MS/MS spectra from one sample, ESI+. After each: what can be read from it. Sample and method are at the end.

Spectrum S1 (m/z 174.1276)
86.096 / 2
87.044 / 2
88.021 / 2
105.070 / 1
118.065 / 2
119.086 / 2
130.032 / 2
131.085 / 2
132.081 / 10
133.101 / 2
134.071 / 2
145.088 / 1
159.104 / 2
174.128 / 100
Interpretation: Likely formula C12H15N ([M+H]+, ion C12H16N+). (p = 0.96). It comes off at 9.4 min.
Annotated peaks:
86.096 = C5H12N+ loss of C7H4
105.070 = C8H9+ loss of C4H7N
118.065 = C8H8N+ loss of C4H8
119.086 = C9H11+ loss of C3H5N
131.085 = C10H11+ loss of C2H5N
132.081 = C9H10N+ loss of C3H6
133.101 = C10H13+ loss of C2H3N
145.088 = C10H11N+•
159.104 = C11H13N+•
174.128 = precursor
Chance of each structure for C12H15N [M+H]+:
2,2,4-Trimethyl-1,2-dihydroquinoline, CC1=CC(C)(C)Nc2ccccc21, p=0.26
C=C(C)C1CC=C(C)C(=CC#N)C1, p=0.07
not listed, p=0.67

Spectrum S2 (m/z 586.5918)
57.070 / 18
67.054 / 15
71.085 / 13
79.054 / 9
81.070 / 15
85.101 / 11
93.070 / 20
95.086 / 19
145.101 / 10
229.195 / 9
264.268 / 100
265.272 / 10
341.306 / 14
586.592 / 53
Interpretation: The ion is C40H76NO+. Another ion of the same compound would help confirm this. (p = 0.92). It comes off at 9.0 min.
Annotated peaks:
57.070 = C4H9+
67.054 = C5H7+
71.085 = C5H11+
79.054 = C6H7+
81.070 = C6H9+
85.101 = C6H13+
93.070 = C7H9+
95.086 = C7H11+
145.101 = C11H13+
229.195 = C17H25+
264.268 = C18H34N+
586.592 = precursor

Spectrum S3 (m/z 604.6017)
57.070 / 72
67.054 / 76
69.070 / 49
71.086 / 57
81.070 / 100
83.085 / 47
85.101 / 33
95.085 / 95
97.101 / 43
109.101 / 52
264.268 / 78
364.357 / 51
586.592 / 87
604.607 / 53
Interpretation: ceramide; Cer 18:1;O2/22:0; C40H79NO3; [M+H-H2O]+. It comes off at 9.1 min.
Annotated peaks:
57.070 = C4H9+
67.054 = C5H7+
69.070 = C5H9+
71.086 = C5H11+
81.070 = C6H9+
83.085 = C6H11+
85.101 = C6H13+
95.085 = C7H11+
97.101 = C7H13+
109.101 = C8H13+
264.268 = C18H34N+
364.357 = C24H46NO+
586.592 = C40H76NO+ loss of H2O
604.607 = precursor

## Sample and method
Acquired on: Q Exactive
This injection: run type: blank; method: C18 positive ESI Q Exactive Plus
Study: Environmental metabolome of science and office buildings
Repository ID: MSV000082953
